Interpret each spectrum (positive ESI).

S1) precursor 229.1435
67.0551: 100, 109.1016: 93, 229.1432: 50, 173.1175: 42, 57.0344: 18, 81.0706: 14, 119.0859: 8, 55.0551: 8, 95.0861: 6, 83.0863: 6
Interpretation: Ion C12H21O4+, likely [M+H]+ of C12H20O4; structure open. Collision energy 27.5.
Fragment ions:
  229.1432 = C12H21O4+ (precursor)
  173.1175 = C9H17O3+ (C3H4O lost)
  119.0859 = C9H11+
  109.1016 = C8H13+
  95.0861 = C7H11+
  83.0863 = C6H11+
  81.0706 = C6H9+
  67.0551 = C5H7+
  57.0344 = C3H5O+
  55.0551 = C4H7+

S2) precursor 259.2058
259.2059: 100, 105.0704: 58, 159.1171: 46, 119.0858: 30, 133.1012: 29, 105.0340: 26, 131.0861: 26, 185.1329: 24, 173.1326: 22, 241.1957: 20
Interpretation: The ion is C18H27O+. Likely class: Fatty Acyls. Collision energy 27.5.
Fragment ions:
  259.2059 = C18H27O+ (precursor)
  241.1957 = C18H25+ (H2O lost)
  185.1329 = C14H17+ (C4H10O lost)
  173.1326 = C13H17+ (C5H10O lost)
  159.1171 = C12H15+
  133.1012 = C10H13+
  131.0861 = C10H11+
  119.0858 = C9H11+
  105.0704 = C8H9+
  105.0340 = C7H5O+

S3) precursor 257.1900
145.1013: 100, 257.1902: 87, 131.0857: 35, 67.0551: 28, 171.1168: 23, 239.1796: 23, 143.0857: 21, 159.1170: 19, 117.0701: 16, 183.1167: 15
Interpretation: The ion is C18H25O+. Collision energy 27.5.
Fragment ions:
  257.1902 = C18H25O+ (precursor)
  239.1796 = C18H23+ (H2O lost)
  183.1167 = C14H15+ (C4H10O lost)
  171.1168 = C13H15+ (C5H10O lost)
  159.1170 = C12H15+ (C6H10O lost)
  145.1013 = C11H13+
  143.0857 = C11H11+
  131.0857 = C10H11+
  117.0701 = C9H9+
  67.0551 = C5H7+

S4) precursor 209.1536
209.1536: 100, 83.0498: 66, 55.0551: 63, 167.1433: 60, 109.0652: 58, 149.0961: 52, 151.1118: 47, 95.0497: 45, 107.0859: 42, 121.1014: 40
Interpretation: The ion is C13H21O2+. Collision energy 27.5.
Fragment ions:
  209.1536 = C13H21O2+ (precursor)
  167.1433 = C11H19O+ (C2H2O lost)
  151.1118 = C10H15O+ (C3H6O lost)
  149.0961 = C10H13O+ (C3H8O lost)
  121.1014 = C9H13+ (C4H8O2 lost)
  109.0652 = C7H9O+
  107.0859 = C8H11+
  95.0497 = C6H7O+
  83.0498 = C5H7O+
  55.0551 = C4H7+

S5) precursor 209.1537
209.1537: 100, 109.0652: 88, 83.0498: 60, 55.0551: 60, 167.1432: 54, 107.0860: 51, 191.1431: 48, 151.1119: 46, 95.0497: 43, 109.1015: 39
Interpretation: The ion is C13H21O2+. Collision energy 27.5.
Fragment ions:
  209.1537 = C13H21O2+ (precursor)
  191.1431 = C13H19O+ (H2O lost)
  167.1432 = C11H19O+ (C2H2O lost)
  151.1119 = C10H15O+ (C3H6O lost)
  109.1015 = C8H13+
  109.0652 = C7H9O+
  107.0860 = C8H11+
  95.0497 = C6H7O+
  83.0498 = C5H7O+
  55.0551 = C4H7+

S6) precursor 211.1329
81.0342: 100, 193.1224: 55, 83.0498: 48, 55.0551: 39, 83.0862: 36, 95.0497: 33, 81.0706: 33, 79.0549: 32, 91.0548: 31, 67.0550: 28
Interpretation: The ion is C12H19O3+. Collision energy 27.5.
Fragment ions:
  193.1224 = C12H17O2+ (H2O lost)
  95.0497 = C6H7O+
  91.0548 = C7H7+
  83.0862 = C6H11+
  83.0498 = C5H7O+
  81.0706 = C6H9+
  81.0342 = C5H5O+
  79.0549 = C6H7+
  67.0550 = C5H7+
  55.0551 = C4H7+
Structure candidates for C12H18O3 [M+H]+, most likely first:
  0.47 2-furan-octanoic acid, O=C(O)CCCCCCCc1ccco1
  0.53 none of these

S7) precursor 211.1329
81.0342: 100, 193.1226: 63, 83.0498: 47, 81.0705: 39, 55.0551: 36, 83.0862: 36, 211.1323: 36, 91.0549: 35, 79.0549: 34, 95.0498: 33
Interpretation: The ion is C12H19O3+. Collision energy 27.5.
Fragment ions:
  211.1323 = C12H19O3+ (precursor)
  193.1226 = C12H17O2+ (H2O lost)
  95.0498 = C6H7O+
  91.0549 = C7H7+
  83.0862 = C6H11+
  83.0498 = C5H7O+
  81.0705 = C6H9+
  81.0342 = C5H5O+
  79.0549 = C6H7+
  55.0551 = C4H7+
Structure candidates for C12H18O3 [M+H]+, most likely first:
  0.47 2-furan-octanoic acid, O=C(O)CCCCCCCc1ccco1
  0.53 none of these

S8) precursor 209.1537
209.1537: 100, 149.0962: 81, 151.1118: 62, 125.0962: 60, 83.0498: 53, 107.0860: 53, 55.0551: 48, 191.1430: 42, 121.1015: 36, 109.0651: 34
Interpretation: The ion is C13H21O2+. Collision energy 27.5.
Fragment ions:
  209.1537 = C13H21O2+ (precursor)
  191.1430 = C13H19O+ (H2O lost)
  151.1118 = C10H15O+ (C3H6O lost)
  149.0962 = C10H13O+ (C3H8O lost)
  125.0962 = C8H13O+ (C5H8O lost)
  121.1015 = C9H13+ (C4H8O2 lost)
  109.0651 = C7H9O+
  107.0860 = C8H11+
  83.0498 = C5H7O+
  55.0551 = C4H7+

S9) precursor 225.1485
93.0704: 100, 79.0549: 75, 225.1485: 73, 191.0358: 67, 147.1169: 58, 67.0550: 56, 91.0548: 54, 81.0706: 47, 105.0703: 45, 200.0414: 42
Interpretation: The ion is C13H21O3+. Collision energy 27.5.
Fragment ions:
  225.1485 = C13H21O3+ (precursor)
  147.1169 = C11H15+ (C2H6O3 lost)
  105.0703 = C8H9+
  93.0704 = C7H9+
  91.0548 = C7H7+
  81.0706 = C6H9+
  79.0549 = C6H7+
  67.0550 = C5H7+

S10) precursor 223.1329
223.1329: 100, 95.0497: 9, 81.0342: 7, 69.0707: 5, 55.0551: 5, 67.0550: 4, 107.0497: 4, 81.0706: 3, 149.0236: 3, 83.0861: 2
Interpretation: The ion is C13H19O3+. Collision energy 27.5.
Fragment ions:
  223.1329 = C13H19O3+ (precursor)
  107.0497 = C7H7O+
  95.0497 = C6H7O+
  83.0861 = C6H11+
  81.0706 = C6H9+
  81.0342 = C5H5O+
  69.0707 = C5H9+
  67.0550 = C5H7+
  55.0551 = C4H7+

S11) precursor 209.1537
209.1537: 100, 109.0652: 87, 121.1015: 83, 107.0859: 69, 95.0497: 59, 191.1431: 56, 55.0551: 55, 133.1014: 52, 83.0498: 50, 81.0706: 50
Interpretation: The ion is C13H21O2+. Collision energy 27.5.
Fragment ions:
  209.1537 = C13H21O2+ (precursor)
  191.1431 = C13H19O+ (H2O lost)
  133.1014 = C10H13+ (C3H8O2 lost)
  121.1015 = C9H13+ (C4H8O2 lost)
  109.0652 = C7H9O+
  107.0859 = C8H11+
  95.0497 = C6H7O+
  83.0498 = C5H7O+
  81.0706 = C6H9+
  55.0551 = C4H7+

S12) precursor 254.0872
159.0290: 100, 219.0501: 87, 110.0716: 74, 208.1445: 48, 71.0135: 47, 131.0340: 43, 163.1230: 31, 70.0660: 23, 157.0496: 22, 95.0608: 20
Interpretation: The ion is C8H16NO8+. Collision energy 27.5.
Fragment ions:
  219.0501 = C8H11O7+ (H2O + NH3 lost)
  159.0290 = C6H7O5+ (C2H9NO3 lost)
  157.0496 = C7H9O4+ (CH7NO4 lost)
  131.0340 = C5H7O4+
  71.0135 = C3H3O2+

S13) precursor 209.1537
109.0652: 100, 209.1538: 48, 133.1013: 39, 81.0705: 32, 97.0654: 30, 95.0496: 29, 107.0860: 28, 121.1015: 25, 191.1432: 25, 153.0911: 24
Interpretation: The ion is C13H21O2+. Collision energy 27.5.
Fragment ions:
  209.1538 = C13H21O2+ (precursor)
  191.1432 = C13H19O+ (H2O lost)
  153.0911 = C9H13O2+ (C4H8 lost)
  133.1013 = C10H13+ (C3H8O2 lost)
  121.1015 = C9H13+ (C4H8O2 lost)
  109.0652 = C7H9O+
  107.0860 = C8H11+
  97.0654 = C6H9O+
  95.0496 = C6H7O+
  81.0705 = C6H9+

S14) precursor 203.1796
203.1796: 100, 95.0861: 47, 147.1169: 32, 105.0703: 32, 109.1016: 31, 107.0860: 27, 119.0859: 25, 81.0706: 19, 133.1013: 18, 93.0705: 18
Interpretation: The ion is C15H23+. Collision energy 27.5.
Fragment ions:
  203.1796 = C15H23+ (precursor)
  147.1169 = C11H15+ (C4H8 lost)
  133.1013 = C10H13+ (C5H10 lost)
  119.0859 = C9H11+ (C6H12 lost)
  109.1016 = C8H13+ (C7H10 lost)
  107.0860 = C8H11+ (C7H12 lost)
  105.0703 = C8H9+ (C7H14 lost)
  95.0861 = C7H11+
  93.0705 = C7H9+
  81.0706 = C6H9+

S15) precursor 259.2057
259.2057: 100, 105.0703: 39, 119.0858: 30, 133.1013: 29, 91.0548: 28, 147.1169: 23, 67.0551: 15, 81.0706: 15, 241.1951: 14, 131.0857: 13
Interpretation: The ion is C18H27O+. Collision energy 27.5.
Fragment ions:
  259.2057 = C18H27O+ (precursor)
  241.1951 = C18H25+ (H2O lost)
  147.1169 = C11H15+
  133.1013 = C10H13+
  131.0857 = C10H11+
  119.0858 = C9H11+
  105.0703 = C8H9+
  91.0548 = C7H7+
  81.0706 = C6H9+
  67.0551 = C5H7+

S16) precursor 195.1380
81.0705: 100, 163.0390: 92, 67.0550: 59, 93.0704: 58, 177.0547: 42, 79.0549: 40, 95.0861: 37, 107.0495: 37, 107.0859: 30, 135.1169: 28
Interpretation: The ion is C12H19O2+. Collision energy 27.5.
Fragment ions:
  135.1169 = C10H15+ (C2H4O2 lost)
  107.0859 = C8H11+ (C4H8O2 lost)
  107.0495 = C7H7O+ (C5H12O lost)
  95.0861 = C7H11+
  93.0704 = C7H9+
  81.0705 = C6H9+
  79.0549 = C6H7+
  67.0550 = C5H7+

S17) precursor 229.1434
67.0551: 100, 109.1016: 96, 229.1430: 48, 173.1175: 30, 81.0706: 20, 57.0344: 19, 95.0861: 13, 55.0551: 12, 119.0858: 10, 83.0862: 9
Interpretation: Ion C12H21O4+, likely [M+H]+ of C12H20O4; structure open. Collision energy 27.5.
Fragment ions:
  229.1430 = C12H21O4+ (precursor)
  173.1175 = C9H17O3+ (C3H4O lost)
  119.0858 = C9H11+
  109.1016 = C8H13+
  95.0861 = C7H11+
  83.0862 = C6H11+
  81.0706 = C6H9+
  67.0551 = C5H7+
  57.0344 = C3H5O+
  55.0551 = C4H7+

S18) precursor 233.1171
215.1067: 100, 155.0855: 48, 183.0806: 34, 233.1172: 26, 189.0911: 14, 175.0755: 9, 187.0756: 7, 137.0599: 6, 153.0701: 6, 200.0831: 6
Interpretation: The ion is C14H17O3+. Collision energy 27.5.
Fragment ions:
  233.1172 = C14H17O3+ (precursor)
  215.1067 = C14H15O2+ (H2O lost)
  189.0911 = C12H13O2+ (C2H4O lost)
  187.0756 = C12H11O2+ (C2H6O lost)
  183.0806 = C13H11O+ (CH6O2 lost)
  175.0755 = C11H11O2+ (C3H6O lost)
  155.0855 = C12H11+ (C2H6O3 lost)
  153.0701 = C12H9+ (C2H8O3 lost)
  137.0599 = C8H9O2+ (C6H8O lost)

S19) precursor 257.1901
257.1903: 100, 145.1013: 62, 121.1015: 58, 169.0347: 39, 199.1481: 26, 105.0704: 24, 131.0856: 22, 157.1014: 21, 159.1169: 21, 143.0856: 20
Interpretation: The ion is C18H25O+. Likely class: Prenol lipids. Collision energy 27.5.
Fragment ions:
  257.1903 = C18H25O+ (precursor)
  199.1481 = C15H19+ (C3H6O lost)
  159.1169 = C12H15+ (C6H10O lost)
  157.1014 = C12H13+
  145.1013 = C11H13+
  143.0856 = C11H11+
  131.0856 = C10H11+
  121.1015 = C9H13+
  105.0704 = C8H9+

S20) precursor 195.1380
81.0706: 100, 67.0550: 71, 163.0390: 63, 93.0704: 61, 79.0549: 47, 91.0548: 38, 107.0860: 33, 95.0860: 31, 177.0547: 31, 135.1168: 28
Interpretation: The ion is C12H19O2+. Collision energy 27.5.
Fragment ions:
  135.1168 = C10H15+ (C2H4O2 lost)
  107.0860 = C8H11+ (C4H8O2 lost)
  95.0860 = C7H11+
  93.0704 = C7H9+
  91.0548 = C7H7+
  81.0706 = C6H9+
  79.0549 = C6H7+
  67.0550 = C5H7+

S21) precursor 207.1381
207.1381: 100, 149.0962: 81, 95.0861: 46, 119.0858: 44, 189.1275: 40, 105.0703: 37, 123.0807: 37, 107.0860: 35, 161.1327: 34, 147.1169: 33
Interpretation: Ion C13H19O2+, likely [M+H]+ of C13H18O2; structure open. Collision energy 27.5.
Fragment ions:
  207.1381 = C13H19O2+ (precursor)
  189.1275 = C13H17O+ (H2O lost)
  161.1327 = C12H17+ (CH2O2 lost)
  149.0962 = C10H13O+ (C3H6O lost)
  147.1169 = C11H15+ (C2H4O2 lost)
  123.0807 = C8H11O+ (C5H8O lost)
  119.0858 = C9H11+ (C4H8O2 lost)
  107.0860 = C8H11+
  105.0703 = C8H9+
  95.0861 = C7H11+
Structure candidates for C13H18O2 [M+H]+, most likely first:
  0.07 4-Oxo-b-ionone, CC(=O)C=CC1=C(C)C(=O)CCC1(C)C
  0.06 CC1=CCC2(O1)C(C)=CC(=O)CC2(C)C
  0.05 3,5,5-trimethyl-4-[(E)-3-oxobut-1-enyl]cyclohex-3-en-1-one, CC(=O)C=CC1=C(C)CC(=O)CC1(C)C
  0.82 none of these

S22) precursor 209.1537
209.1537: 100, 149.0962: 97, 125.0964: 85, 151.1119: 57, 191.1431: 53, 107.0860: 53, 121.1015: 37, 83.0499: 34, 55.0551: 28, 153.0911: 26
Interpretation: The ion is C13H21O2+. Collision energy 27.5.
Fragment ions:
  209.1537 = C13H21O2+ (precursor)
  191.1431 = C13H19O+ (H2O lost)
  153.0911 = C9H13O2+ (C4H8 lost)
  151.1119 = C10H15O+ (C3H6O lost)
  149.0962 = C10H13O+ (C3H8O lost)
  125.0964 = C8H13O+ (C5H8O lost)
  121.1015 = C9H13+ (C4H8O2 lost)
  107.0860 = C8H11+
  83.0499 = C5H7O+
  55.0551 = C4H7+

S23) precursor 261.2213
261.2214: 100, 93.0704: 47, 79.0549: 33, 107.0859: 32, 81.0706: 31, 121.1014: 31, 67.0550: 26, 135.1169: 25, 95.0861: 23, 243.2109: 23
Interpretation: The ion is C18H29O+. Collision energy 27.5.
Fragment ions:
  261.2214 = C18H29O+ (precursor)
  243.2109 = C18H27+ (H2O lost)
  135.1169 = C10H15+
  121.1014 = C9H13+
  107.0859 = C8H11+
  95.0861 = C7H11+
  93.0704 = C7H9+
  81.0706 = C6H9+
  79.0549 = C6H7+
  67.0550 = C5H7+

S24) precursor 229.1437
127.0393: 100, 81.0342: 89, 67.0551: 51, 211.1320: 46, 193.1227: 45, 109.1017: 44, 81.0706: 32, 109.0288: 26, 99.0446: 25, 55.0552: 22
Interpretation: Ion C12H21O4+, likely [M+H]+ of C12H20O4; structure open. Collision energy 27.5.
Fragment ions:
  193.1227 = C12H17O2+ (2 H2O lost)
  127.0393 = C6H7O3+
  109.1017 = C8H13+
  109.0288 = C6H5O2+
  99.0446 = C5H7O2+
  81.0706 = C6H9+
  81.0342 = C5H5O+
  67.0551 = C5H7+
  55.0552 = C4H7+
Structure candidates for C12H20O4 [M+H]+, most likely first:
  0.17 9,12-Dioxo-dodecanoic acid, O=CCCC(=O)CCCCCCCC(=O)O
  0.04 7-(3-hydroxy-6-oxabicyclo[3.1.0]hexan-2-yl)heptanoic acid, O=C(O)CCCCCCC1C(O)CC2OC21
  0.79 none of these

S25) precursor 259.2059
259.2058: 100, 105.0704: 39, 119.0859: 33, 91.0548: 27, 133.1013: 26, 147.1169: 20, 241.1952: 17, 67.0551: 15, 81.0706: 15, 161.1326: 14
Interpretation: The ion is C18H27O+. Collision energy 27.5.
Fragment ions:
  259.2058 = C18H27O+ (precursor)
  241.1952 = C18H25+ (H2O lost)
  161.1326 = C12H17+ (C6H10O lost)
  147.1169 = C11H15+
  133.1013 = C10H13+
  119.0859 = C9H11+
  105.0704 = C8H9+
  91.0548 = C7H7+
  81.0706 = C6H9+
  67.0551 = C5H7+

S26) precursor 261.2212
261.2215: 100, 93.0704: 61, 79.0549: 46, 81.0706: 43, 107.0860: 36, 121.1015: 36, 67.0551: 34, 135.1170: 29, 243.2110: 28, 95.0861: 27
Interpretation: The ion is C18H29O+. Collision energy 27.5.
Fragment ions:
  261.2215 = C18H29O+ (precursor)
  243.2110 = C18H27+ (H2O lost)
  135.1170 = C10H15+
  121.1015 = C9H13+
  107.0860 = C8H11+
  95.0861 = C7H11+
  93.0704 = C7H9+
  81.0706 = C6H9+
  79.0549 = C6H7+
  67.0551 = C5H7+

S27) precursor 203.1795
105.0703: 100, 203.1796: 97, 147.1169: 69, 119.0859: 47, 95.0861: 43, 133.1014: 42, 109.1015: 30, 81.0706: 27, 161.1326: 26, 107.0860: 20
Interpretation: The ion is C15H23+. Collision energy 27.5.
Fragment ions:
  203.1796 = C15H23+ (precursor)
  161.1326 = C12H17+ (C3H6 lost)
  147.1169 = C11H15+ (C4H8 lost)
  133.1014 = C10H13+ (C5H10 lost)
  119.0859 = C9H11+ (C6H12 lost)
  109.1015 = C8H13+ (C7H10 lost)
  107.0860 = C8H11+ (C7H12 lost)
  105.0703 = C8H9+ (C7H14 lost)
  95.0861 = C7H11+
  81.0706 = C6H9+

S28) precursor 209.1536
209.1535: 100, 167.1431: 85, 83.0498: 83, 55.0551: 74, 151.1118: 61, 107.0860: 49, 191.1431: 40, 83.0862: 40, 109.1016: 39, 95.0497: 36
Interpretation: The ion is C13H21O2+. Collision energy 27.5.
Fragment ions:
  209.1535 = C13H21O2+ (precursor)
  191.1431 = C13H19O+ (H2O lost)
  167.1431 = C11H19O+ (C2H2O lost)
  151.1118 = C10H15O+ (C3H6O lost)
  109.1016 = C8H13+
  107.0860 = C8H11+
  95.0497 = C6H7O+
  83.0862 = C6H11+
  83.0498 = C5H7O+
  55.0551 = C4H7+

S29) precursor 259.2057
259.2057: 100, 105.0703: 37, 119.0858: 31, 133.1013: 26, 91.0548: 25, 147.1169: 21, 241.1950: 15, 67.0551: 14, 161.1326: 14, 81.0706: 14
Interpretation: The ion is C18H27O+. Collision energy 27.5.
Fragment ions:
  259.2057 = C18H27O+ (precursor)
  241.1950 = C18H25+ (H2O lost)
  161.1326 = C12H17+ (C6H10O lost)
  147.1169 = C11H15+
  133.1013 = C10H13+
  119.0858 = C9H11+
  105.0703 = C8H9+
  91.0548 = C7H7+
  81.0706 = C6H9+
  67.0551 = C5H7+

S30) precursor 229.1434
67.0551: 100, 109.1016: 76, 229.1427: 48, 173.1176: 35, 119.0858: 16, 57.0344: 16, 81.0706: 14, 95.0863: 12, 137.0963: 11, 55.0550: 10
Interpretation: Ion C12H21O4+, likely [M+H]+ of C12H20O4; structure open. Collision energy 27.5.
Fragment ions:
  229.1427 = C12H21O4+ (precursor)
  173.1176 = C9H17O3+ (C3H4O lost)
  137.0963 = C9H13O+ (C3H8O3 lost)
  119.0858 = C9H11+
  109.1016 = C8H13+
  95.0863 = C7H11+
  81.0706 = C6H9+
  67.0551 = C5H7+
  57.0344 = C3H5O+
  55.0550 = C4H7+

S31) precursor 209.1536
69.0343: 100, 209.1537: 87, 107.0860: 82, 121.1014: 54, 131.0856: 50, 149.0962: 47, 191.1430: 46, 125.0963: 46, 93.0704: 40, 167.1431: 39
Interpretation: The ion is C13H21O2+. Collision energy 27.5.
Fragment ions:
  209.1537 = C13H21O2+ (precursor)
  191.1430 = C13H19O+ (H2O lost)
  167.1431 = C11H19O+ (C2H2O lost)
  149.0962 = C10H13O+ (C3H8O lost)
  131.0856 = C10H11+ (C3H10O2 lost)
  125.0963 = C8H13O+ (C5H8O lost)
  121.1014 = C9H13+ (C4H8O2 lost)
  107.0860 = C8H11+
  93.0704 = C7H9+
  69.0343 = C4H5O+

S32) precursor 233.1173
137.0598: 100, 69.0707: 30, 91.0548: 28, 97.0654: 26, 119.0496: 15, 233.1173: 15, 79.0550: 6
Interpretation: The ion is C14H17O3+. Collision energy 27.5.
Fragment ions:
  233.1173 = C14H17O3+ (precursor)
  137.0598 = C8H9O2+ (C6H8O lost)
  119.0496 = C8H7O+
  97.0654 = C6H9O+
  91.0548 = C7H7+
  79.0550 = C6H7+
  69.0707 = C5H9+

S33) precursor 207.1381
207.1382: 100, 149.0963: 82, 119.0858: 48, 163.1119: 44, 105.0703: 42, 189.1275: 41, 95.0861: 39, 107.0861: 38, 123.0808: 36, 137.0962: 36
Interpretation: The ion is C13H19O2+. Collision energy 27.5.
Fragment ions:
  207.1382 = C13H19O2+ (precursor)
  189.1275 = C13H17O+ (H2O lost)
  163.1119 = C11H15O+ (C2H4O lost)
  149.0963 = C10H13O+ (C3H6O lost)
  137.0962 = C9H13O+ (C4H6O lost)
  123.0808 = C8H11O+ (C5H8O lost)
  119.0858 = C9H11+ (C4H8O2 lost)
  107.0861 = C8H11+
  105.0703 = C8H9+
  95.0861 = C7H11+

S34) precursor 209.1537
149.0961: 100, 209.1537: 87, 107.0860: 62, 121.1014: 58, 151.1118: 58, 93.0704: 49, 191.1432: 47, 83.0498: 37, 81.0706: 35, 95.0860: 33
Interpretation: The ion is C13H21O2+. Collision energy 27.5.
Fragment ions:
  209.1537 = C13H21O2+ (precursor)
  191.1432 = C13H19O+ (H2O lost)
  151.1118 = C10H15O+ (C3H6O lost)
  149.0961 = C10H13O+ (C3H8O lost)
  121.1014 = C9H13+ (C4H8O2 lost)
  107.0860 = C8H11+
  95.0860 = C7H11+
  93.0704 = C7H9+
  83.0498 = C5H7O+
  81.0706 = C6H9+

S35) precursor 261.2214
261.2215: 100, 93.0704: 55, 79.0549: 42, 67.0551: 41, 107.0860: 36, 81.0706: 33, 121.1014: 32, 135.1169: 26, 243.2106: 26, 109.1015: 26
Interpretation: The ion is C18H29O+. Collision energy 27.5.
Fragment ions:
  261.2215 = C18H29O+ (precursor)
  243.2106 = C18H27+ (H2O lost)
  135.1169 = C10H15+
  121.1014 = C9H13+
  109.1015 = C8H13+
  107.0860 = C8H11+
  93.0704 = C7H9+
  81.0706 = C6H9+
  79.0549 = C6H7+
  67.0551 = C5H7+

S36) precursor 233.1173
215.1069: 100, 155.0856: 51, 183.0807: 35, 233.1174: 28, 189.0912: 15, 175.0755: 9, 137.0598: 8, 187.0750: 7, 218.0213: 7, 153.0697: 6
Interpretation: The ion is C14H17O3+. Collision energy 27.5.
Fragment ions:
  233.1174 = C14H17O3+ (precursor)
  215.1069 = C14H15O2+ (H2O lost)
  189.0912 = C12H13O2+ (C2H4O lost)
  187.0750 = C12H11O2+ (C2H6O lost)
  183.0807 = C13H11O+ (CH6O2 lost)
  175.0755 = C11H11O2+ (C3H6O lost)
  155.0856 = C12H11+ (C2H6O3 lost)
  153.0697 = C12H9+ (C2H8O3 lost)
  137.0598 = C8H9O2+ (C6H8O lost)

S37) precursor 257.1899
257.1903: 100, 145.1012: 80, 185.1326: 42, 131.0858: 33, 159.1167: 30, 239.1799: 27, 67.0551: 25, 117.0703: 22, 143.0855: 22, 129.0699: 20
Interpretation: The ion is C18H25O+. Collision energy 27.5.
Fragment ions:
  257.1903 = C18H25O+ (precursor)
  239.1799 = C18H23+ (H2O lost)
  185.1326 = C14H17+ (C4H8O lost)
  159.1167 = C12H15+ (C6H10O lost)
  145.1012 = C11H13+
  143.0855 = C11H11+
  131.0858 = C10H11+
  129.0699 = C10H9+
  117.0703 = C9H9+
  67.0551 = C5H7+

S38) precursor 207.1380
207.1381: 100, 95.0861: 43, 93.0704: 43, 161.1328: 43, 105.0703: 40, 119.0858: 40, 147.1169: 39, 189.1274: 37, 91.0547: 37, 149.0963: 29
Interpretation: The ion is C13H19O2+. Collision energy 27.5.
Fragment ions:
  207.1381 = C13H19O2+ (precursor)
  189.1274 = C13H17O+ (H2O lost)
  161.1328 = C12H17+ (CH2O2 lost)
  149.0963 = C10H13O+ (C3H6O lost)
  147.1169 = C11H15+ (C2H4O2 lost)
  119.0858 = C9H11+ (C4H8O2 lost)
  105.0703 = C8H9+
  95.0861 = C7H11+
  93.0704 = C7H9+
  91.0547 = C7H7+

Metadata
Source given for the study: Musa balbisiana
Instrument: Q Exactive
Project: Reference metabolome of Musa balbisiana, several tissues, redundant spectra removed
